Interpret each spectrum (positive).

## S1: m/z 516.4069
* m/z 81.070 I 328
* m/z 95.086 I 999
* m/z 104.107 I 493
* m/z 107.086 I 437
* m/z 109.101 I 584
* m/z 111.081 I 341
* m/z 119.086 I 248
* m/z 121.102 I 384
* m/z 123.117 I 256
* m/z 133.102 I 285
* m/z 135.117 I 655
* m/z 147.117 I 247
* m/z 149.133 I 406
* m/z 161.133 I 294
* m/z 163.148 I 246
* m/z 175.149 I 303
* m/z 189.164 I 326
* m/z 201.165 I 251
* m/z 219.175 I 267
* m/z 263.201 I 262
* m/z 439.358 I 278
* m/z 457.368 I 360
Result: The ion is C32H54NO4+. Another ion of the same compound would help confirm this. Confidence 0.91. Observed at 5.1 min.
Fragment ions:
457.368 C30H49O3+ (loss of C2H5NO)
439.358 C30H47O2+ (loss of C2H7NO2)
263.201 C17H27O2+
219.175 C15H23O+
201.165 C15H21+
189.164 C14H21+
175.149 C13H19+
163.148 C12H19+
161.133 C12H17+
149.133 C11H17+
147.117 C11H15+
135.117 C10H15+
133.102 C10H13+
123.117 C9H15+
121.102 C9H13+
119.086 C9H11+
111.081 C7H11O+
109.101 C8H13+
107.086 C8H11+
104.107 C5H14NO+
95.086 C7H11+
81.070 C6H9+

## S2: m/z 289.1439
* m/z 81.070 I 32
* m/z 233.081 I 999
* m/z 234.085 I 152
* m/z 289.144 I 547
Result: C17H21O4+; most likely C17H20O4 as [M+H]+. No structure assigned. Confidence 0.96. Observed at 5.1 min.
Fragment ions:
289.144 C17H21O4+ (precursor)
233.081 C13H13O4+ (loss of C4H8)

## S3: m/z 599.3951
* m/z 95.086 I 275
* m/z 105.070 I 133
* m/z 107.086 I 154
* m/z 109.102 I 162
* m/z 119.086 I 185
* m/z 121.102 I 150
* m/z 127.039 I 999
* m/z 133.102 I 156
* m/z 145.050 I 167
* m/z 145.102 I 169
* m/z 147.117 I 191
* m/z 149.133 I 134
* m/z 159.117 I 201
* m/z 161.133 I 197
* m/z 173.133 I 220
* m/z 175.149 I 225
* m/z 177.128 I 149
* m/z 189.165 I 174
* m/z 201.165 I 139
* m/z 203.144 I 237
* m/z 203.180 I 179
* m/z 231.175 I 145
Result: C36H55O7+; most likely C36H54O7 as [M+H]+. No structure assigned. Confidence 0.73. Observed at 5.2 min.
Fragment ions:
231.175 C16H23O+
203.180 C15H23+
203.144 C14H19O+
201.165 C15H21+
189.165 C14H21+
177.128 C12H17O+
175.149 C13H19+
173.133 C13H17+
161.133 C12H17+
159.117 C12H15+
149.133 C11H17+
147.117 C11H15+
145.102 C11H13+
145.050 C6H9O4+
133.102 C10H13+
127.039 C6H7O3+
121.102 C9H13+
119.086 C9H11+
109.102 C8H13+
107.086 C8H11+
105.070 C8H9+
95.086 C7H11+

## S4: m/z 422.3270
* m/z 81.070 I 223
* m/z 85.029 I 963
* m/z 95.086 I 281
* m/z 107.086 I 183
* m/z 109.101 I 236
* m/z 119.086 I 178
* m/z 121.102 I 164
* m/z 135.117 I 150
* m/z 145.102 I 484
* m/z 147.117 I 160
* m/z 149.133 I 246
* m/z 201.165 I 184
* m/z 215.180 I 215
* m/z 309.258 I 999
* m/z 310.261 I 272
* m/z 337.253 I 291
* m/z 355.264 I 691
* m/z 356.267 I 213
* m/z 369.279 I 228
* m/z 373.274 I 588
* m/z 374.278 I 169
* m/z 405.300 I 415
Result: The ion is C25H44NO4+. Likely class: Steroids and steroid derivatives. Confidence 0.99. Observed at 5.2 min.
Fragment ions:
405.300 C25H41O4+ (loss of NH3)
373.274 C24H37O3+ (loss of CH7NO)
369.279 C25H37O2+ (loss of 2 H2O + NH3)
355.264 C24H35O2+ (loss of CH9NO2)
337.253 C24H33O+ (loss of CH11NO3)
309.258 C23H33+
215.180 C16H23+
201.165 C15H21+
149.133 C11H17+
147.117 C11H15+
145.102 C11H13+
135.117 C10H15+
121.102 C9H13+
119.086 C9H11+
109.101 C8H13+
107.086 C8H11+
95.086 C7H11+
85.029 C4H5O2+
81.070 C6H9+

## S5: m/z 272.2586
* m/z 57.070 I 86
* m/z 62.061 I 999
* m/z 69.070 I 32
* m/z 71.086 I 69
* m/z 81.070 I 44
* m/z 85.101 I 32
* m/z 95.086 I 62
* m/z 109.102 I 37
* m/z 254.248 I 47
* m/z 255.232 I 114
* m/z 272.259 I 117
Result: Level 3: NAE 14:0 | C16H33NO2 | [M+H]+. Branching and the place of the chain on the backbone are not determined. Observed at 5.3 min.
Fragment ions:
272.259 C16H34NO2+ (precursor)
255.232 C16H31O2+ (loss of NH3)
254.248 C16H32NO+ (loss of H2O)
95.086 C7H11+
81.070 C6H9+
71.086 C5H11+
62.061 C2H8NO+
57.070 C4H9+

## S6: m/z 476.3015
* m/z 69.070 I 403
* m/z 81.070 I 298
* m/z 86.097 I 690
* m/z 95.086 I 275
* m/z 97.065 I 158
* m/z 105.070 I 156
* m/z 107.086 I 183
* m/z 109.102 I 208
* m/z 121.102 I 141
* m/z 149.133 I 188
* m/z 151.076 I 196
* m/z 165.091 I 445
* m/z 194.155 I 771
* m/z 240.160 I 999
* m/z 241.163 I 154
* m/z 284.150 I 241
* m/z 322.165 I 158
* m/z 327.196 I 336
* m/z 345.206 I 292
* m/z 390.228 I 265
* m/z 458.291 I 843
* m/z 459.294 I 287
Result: The ion is C27H42NO6+. Confidence 0.99. Observed at 5.2 min.
Fragment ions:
458.291 C27H40NO5+ (loss of H2O)
390.228 C22H32NO5+ (loss of C5H10O)
345.206 C21H29O4+
327.196 C21H27O3+
322.165 C17H24NO5+
284.150 C14H22NO5+
240.160 C13H22NO3+
194.155 C12H20NO+
165.091 C10H13O2+
151.076 C9H11O2+
149.133 C11H17+
121.102 C9H13+
109.102 C8H13+
107.086 C8H11+
105.070 C8H9+
97.065 C6H9O+
95.086 C7H11+
86.097 C5H12N+
81.070 C6H9+
69.070 C5H9+

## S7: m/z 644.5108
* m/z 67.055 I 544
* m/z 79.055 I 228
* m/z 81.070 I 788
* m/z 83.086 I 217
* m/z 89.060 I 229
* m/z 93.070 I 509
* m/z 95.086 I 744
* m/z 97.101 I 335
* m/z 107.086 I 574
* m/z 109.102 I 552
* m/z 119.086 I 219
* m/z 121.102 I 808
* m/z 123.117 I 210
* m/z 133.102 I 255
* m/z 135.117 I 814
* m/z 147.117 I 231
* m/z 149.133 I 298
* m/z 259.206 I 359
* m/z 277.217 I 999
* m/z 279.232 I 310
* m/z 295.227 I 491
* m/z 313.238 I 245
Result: C36H70NO8+; most likely C36H66O8 as [M+NH4]+. No structure assigned. Likely class: Fatty Acyls. Confidence 0.94. Observed at 5.3 min.
Fragment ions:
313.238 C18H33O4+
295.227 C18H31O3+
279.232 C18H31O2+
277.217 C18H29O2+
259.206 C18H27O+
149.133 C11H17+
147.117 C11H15+
135.117 C10H15+
133.102 C10H13+
123.117 C9H15+
121.102 C9H13+
119.086 C9H11+
109.102 C8H13+
107.086 C8H11+
97.101 C7H13+
95.086 C7H11+
93.070 C7H9+
83.086 C6H11+
81.070 C6H9+
79.055 C6H7+
67.055 C5H7+

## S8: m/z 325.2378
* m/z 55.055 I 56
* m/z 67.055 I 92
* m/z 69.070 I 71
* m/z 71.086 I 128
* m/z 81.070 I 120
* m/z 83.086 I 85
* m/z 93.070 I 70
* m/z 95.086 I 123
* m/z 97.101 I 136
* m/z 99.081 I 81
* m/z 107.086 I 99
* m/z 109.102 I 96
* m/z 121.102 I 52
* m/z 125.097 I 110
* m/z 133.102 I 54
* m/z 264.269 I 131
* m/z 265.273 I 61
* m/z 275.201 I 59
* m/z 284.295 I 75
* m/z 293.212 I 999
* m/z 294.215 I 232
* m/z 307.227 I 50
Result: The ion is C19H33O4+. Likely class: Fatty Acyls. Confidence 1.00. Observed at 5.3 min.
Fragment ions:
307.227 C19H31O3+ (loss of H2O)
293.212 C18H29O3+ (loss of CH4O)
275.201 C18H27O2+ (loss of CH6O2)
133.102 C10H13+
125.097 C8H13O+
121.102 C9H13+
109.102 C8H13+
107.086 C8H11+
99.081 C6H11O+
97.101 C7H13+
95.086 C7H11+
93.070 C7H9+
83.086 C6H11+
81.070 C6H9+
71.086 C5H11+
69.070 C5H9+
67.055 C5H7+
55.055 C4H7+

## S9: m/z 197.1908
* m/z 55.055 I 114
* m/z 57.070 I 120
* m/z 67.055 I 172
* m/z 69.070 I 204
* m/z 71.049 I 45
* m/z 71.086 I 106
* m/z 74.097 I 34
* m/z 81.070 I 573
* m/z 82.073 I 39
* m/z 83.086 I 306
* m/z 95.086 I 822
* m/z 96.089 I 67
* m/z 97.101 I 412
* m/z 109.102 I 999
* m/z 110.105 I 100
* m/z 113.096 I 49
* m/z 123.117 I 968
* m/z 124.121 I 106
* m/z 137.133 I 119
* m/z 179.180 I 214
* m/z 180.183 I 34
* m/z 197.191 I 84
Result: The ion is C13H25O+. Confidence 0.92. Observed at 5.2 min.
Fragment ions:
197.191 C13H25O+ (precursor)
179.180 C13H23+ (loss of H2O)
137.133 C10H17+ (loss of C3H8O)
123.117 C9H15+ (loss of C4H10O)
113.096 C7H13O+ (loss of C6H12)
109.102 C8H13+ (loss of C5H12O)
97.101 C7H13+
95.086 C7H11+
83.086 C6H11+
81.070 C6H9+
71.086 C5H11+
71.049 C4H7O+
69.070 C5H9+
67.055 C5H7+
57.070 C4H9+
55.055 C4H7+

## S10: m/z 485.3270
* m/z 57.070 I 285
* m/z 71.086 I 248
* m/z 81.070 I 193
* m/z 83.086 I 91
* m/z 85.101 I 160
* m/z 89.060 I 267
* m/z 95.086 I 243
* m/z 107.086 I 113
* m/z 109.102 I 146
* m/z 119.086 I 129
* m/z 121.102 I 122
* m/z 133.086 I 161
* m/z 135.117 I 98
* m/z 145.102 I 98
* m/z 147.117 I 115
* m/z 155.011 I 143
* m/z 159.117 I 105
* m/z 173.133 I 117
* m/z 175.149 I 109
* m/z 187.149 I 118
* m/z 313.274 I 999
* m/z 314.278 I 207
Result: The ion is C30H45O5+. Confidence 0.92. Observed at 5.2 min.
Fragment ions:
313.274 C19H37O3+
187.149 C14H19+
175.149 C13H19+
173.133 C13H17+
159.117 C12H15+
147.117 C11H15+
145.102 C11H13+
135.117 C10H15+
121.102 C9H13+
119.086 C9H11+
109.102 C8H13+
107.086 C8H11+
95.086 C7H11+
85.101 C6H13+
83.086 C6H11+
81.070 C6H9+
71.086 C5H11+
57.070 C4H9+

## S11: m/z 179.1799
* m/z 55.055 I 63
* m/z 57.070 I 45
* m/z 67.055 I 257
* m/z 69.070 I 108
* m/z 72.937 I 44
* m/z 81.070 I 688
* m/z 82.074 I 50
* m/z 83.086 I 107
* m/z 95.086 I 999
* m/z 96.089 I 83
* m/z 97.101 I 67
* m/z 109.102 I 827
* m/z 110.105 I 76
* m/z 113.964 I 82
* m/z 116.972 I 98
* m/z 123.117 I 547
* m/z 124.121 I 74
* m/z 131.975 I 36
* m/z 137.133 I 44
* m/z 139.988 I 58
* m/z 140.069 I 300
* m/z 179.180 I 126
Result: The ion is C13H23+. Confidence 0.99. Observed at 5.2 min.
Fragment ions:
179.180 C13H23+ (precursor)
137.133 C10H17+ (loss of C3H6)
123.117 C9H15+ (loss of C4H8)
109.102 C8H13+ (loss of C5H10)
97.101 C7H13+ (loss of C6H10)
95.086 C7H11+ (loss of C6H12)
83.086 C6H11+ (loss of C7H12)
81.070 C6H9+ (loss of C7H14)
69.070 C5H9+
67.055 C5H7+
57.070 C4H9+
55.055 C4H7+

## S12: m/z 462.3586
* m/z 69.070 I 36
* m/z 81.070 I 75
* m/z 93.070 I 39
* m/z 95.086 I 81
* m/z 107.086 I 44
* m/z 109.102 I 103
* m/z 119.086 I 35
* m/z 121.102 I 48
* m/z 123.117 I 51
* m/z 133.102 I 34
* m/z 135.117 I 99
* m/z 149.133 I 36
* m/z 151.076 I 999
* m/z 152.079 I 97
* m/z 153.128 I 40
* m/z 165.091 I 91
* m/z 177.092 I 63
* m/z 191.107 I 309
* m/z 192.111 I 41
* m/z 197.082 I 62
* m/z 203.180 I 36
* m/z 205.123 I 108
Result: C28H48NO4+; most likely C28H44O4 as [M+NH4]+. No structure assigned. Likely class: Prenol lipids. Confidence 0.99. Observed at 5.4 min.
Fragment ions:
205.123 C13H17O2+
197.082 C10H13O4+
191.107 C12H15O2+
177.092 C11H13O2+
165.091 C10H13O2+
151.076 C9H11O2+
135.117 C10H15+
123.117 C9H15+
121.102 C9H13+
109.102 C8H13+
107.086 C8H11+
95.086 C7H11+
81.070 C6H9+

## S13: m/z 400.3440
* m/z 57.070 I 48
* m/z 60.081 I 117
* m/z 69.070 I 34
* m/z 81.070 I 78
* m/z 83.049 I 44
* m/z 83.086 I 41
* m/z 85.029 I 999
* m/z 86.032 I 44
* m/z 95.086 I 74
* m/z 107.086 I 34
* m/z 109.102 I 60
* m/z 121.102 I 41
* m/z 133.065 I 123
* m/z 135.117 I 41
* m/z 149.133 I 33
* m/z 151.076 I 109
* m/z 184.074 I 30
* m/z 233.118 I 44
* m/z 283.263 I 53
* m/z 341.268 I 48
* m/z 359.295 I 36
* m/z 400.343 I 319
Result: Lipid: CAR 16:0 (C23H45NO4, [M+H]+). Observed at 5.4 min.
Fragment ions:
400.343 C23H46NO4+ (precursor)
341.268 C20H37O4+ (loss of C3H9N)
283.263 C18H35O2+
151.076 C9H11O2+
135.117 C10H15+
133.065 C9H9O+
121.102 C9H13+
109.102 C8H13+
95.086 C7H11+
85.029 C4H5O2+
83.086 C6H11+
83.049 C5H7O+
81.070 C6H9+
60.081 C3H10N+
57.070 C4H9+

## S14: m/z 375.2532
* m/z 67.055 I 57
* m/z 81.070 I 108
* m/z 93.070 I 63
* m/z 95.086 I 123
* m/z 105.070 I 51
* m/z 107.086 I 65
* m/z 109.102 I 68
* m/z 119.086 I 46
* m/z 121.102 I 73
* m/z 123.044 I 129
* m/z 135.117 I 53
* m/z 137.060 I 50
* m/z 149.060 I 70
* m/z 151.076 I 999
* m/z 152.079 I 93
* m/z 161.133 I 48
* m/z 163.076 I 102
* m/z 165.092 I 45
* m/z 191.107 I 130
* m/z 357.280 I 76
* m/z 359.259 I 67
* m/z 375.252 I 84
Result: Ion formula probably C23H35O4+. Confidence 0.87. Observed at 5.3 min.
Fragment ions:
375.252 C23H35O4+ (precursor)
191.107 C12H15O2+
165.092 C10H13O2+
163.076 C10H11O2+
161.133 C12H17+
151.076 C9H11O2+
149.060 C9H9O2+
137.060 C8H9O2+
135.117 C10H15+
123.044 C7H7O2+
121.102 C9H13+
119.086 C9H11+
109.102 C8H13+
107.086 C8H11+
105.070 C8H9+
95.086 C7H11+
93.070 C7H9+
81.070 C6H9+
67.055 C5H7+

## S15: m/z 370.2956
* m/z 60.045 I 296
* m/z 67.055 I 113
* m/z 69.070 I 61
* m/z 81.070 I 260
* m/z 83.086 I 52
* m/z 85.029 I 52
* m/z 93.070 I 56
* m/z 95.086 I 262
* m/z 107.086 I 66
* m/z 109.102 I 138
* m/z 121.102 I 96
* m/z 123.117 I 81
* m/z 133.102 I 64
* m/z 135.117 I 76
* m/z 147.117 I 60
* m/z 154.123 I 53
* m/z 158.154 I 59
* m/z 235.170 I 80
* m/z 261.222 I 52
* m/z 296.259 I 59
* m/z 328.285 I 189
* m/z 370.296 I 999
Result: Ion formula probably C21H40NO4+. Confidence 0.57. Observed at 5.1 min.
Fragment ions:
370.296 C21H40NO4+ (precursor)
328.285 C19H38NO3+ (loss of C2H2O)
296.259 C18H34NO2+ (loss of C3H6O2)
261.222 C18H29O+
158.154 C9H20NO+
154.123 C9H16NO+
147.117 C11H15+
135.117 C10H15+
133.102 C10H13+
123.117 C9H15+
121.102 C9H13+
109.102 C8H13+
107.086 C8H11+
95.086 C7H11+
93.070 C7H9+
85.029 C4H5O2+
83.086 C6H11+
81.070 C6H9+
69.070 C5H9+
67.055 C5H7+
60.045 C2H6NO+

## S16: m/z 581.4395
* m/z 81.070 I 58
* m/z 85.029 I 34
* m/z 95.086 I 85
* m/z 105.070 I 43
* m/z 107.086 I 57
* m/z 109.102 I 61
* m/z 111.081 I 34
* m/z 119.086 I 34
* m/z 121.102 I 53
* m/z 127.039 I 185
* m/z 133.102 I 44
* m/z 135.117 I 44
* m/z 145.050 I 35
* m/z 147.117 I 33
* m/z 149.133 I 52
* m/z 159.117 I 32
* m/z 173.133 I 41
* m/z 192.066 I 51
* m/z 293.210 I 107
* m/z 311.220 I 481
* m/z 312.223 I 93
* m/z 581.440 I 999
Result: C32H62NaO7+; most likely C32H62O7 as [M+Na]+. No structure assigned. Confidence 0.95. Observed at 5.2 min.
Fragment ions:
581.440 C32H62NaO7+ (precursor)
311.220 C16H32NaO4+
293.210 C16H30NaO3+
173.133 C13H17+
159.117 C12H15+
149.133 C11H17+
147.117 C11H15+
145.050 C6H9O4+
135.117 C10H15+
133.102 C10H13+
127.039 C6H7O3+
121.102 C9H13+
119.086 C9H11+
111.081 C7H11O+
109.102 C8H13+
107.086 C8H11+
105.070 C8H9+
95.086 C7H11+
85.029 C4H5O2+
81.070 C6H9+

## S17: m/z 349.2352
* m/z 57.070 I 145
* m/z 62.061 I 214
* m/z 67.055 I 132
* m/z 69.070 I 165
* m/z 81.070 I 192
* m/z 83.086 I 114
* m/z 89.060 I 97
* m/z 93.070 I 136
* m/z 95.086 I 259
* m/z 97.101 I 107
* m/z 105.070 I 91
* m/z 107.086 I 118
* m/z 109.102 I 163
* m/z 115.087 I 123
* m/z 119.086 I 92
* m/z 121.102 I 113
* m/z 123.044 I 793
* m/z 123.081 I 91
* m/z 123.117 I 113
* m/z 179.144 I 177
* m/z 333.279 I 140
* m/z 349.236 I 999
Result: The ion is C19H34NaO4+. Another ion of the same compound would help confirm this. Confidence 0.95. Observed at 5.3 min.
Fragment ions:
349.236 C19H34NaO4+ (precursor)
179.144 C12H19O+
123.117 C9H15+
123.081 C8H11O+
123.044 C7H7O2+
121.102 C9H13+
119.086 C9H11+
109.102 C8H13+
107.086 C8H11+
105.070 C8H9+
97.101 C7H13+
95.086 C7H11+
93.070 C7H9+
83.086 C6H11+
81.070 C6H9+
69.070 C5H9+
67.055 C5H7+
57.070 C4H9+

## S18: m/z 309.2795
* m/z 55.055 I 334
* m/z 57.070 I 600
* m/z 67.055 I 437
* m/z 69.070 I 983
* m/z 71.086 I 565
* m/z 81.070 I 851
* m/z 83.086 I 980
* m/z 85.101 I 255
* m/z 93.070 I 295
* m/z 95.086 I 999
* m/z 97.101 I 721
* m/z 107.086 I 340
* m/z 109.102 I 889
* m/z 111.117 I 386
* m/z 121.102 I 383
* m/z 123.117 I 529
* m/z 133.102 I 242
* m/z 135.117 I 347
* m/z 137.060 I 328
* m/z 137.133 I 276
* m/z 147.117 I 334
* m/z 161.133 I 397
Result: The ion is C20H37O2+. Likely class: Fatty Acyls. Confidence 1.00. Observed at 5.4 min.
Fragment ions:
161.133 C12H17+
147.117 C11H15+
137.133 C10H17+
135.117 C10H15+
133.102 C10H13+
123.117 C9H15+
121.102 C9H13+
111.117 C8H15+
109.102 C8H13+
107.086 C8H11+
97.101 C7H13+
95.086 C7H11+
93.070 C7H9+
85.101 C6H13+
83.086 C6H11+
81.070 C6H9+
71.086 C5H11+
69.070 C5H9+
67.055 C5H7+
57.070 C4H9+
55.055 C4H7+

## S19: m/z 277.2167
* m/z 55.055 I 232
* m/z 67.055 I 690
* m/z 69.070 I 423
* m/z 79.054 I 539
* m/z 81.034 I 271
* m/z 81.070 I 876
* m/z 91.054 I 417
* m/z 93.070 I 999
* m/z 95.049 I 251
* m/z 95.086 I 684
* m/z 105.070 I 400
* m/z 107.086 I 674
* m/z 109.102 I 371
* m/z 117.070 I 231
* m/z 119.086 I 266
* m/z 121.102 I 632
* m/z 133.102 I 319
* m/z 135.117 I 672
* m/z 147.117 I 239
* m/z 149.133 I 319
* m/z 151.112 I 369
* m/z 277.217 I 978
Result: The ion is C18H29O2+. Confidence 1.00. Observed at 5.2 min.
Fragment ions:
277.217 C18H29O2+ (precursor)
151.112 C10H15O+
149.133 C11H17+
147.117 C11H15+
135.117 C10H15+
133.102 C10H13+
121.102 C9H13+
119.086 C9H11+
117.070 C9H9+
109.102 C8H13+
107.086 C8H11+
105.070 C8H9+
95.086 C7H11+
95.049 C6H7O+
93.070 C7H9+
91.054 C7H7+
81.070 C6H9+
81.034 C5H5O+
79.054 C6H7+
69.070 C5H9+
67.055 C5H7+
55.055 C4H7+

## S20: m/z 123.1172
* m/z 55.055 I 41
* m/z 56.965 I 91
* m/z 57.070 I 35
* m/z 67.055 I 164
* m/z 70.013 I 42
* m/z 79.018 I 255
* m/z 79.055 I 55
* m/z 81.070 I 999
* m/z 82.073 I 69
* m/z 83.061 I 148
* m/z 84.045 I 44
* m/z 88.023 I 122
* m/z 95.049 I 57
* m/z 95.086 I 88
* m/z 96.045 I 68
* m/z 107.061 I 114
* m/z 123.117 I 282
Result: The ion is C9H15+. Confidence 1.00. Observed at 5.2 min.
Fragment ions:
123.117 C9H15+ (precursor)
95.086 C7H11+ (loss of C2H4)
81.070 C6H9+ (loss of C3H6)
79.055 C6H7+ (loss of C3H8)
67.055 C5H7+ (loss of C4H8)
55.055 C4H7+ (loss of C5H8)

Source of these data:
Organism: Mus musculus
Mass spectrometer: Q-Exactive
This injection: genotype: Apoe knockout; material: feces
Project: ApoEKO IHC mousegut
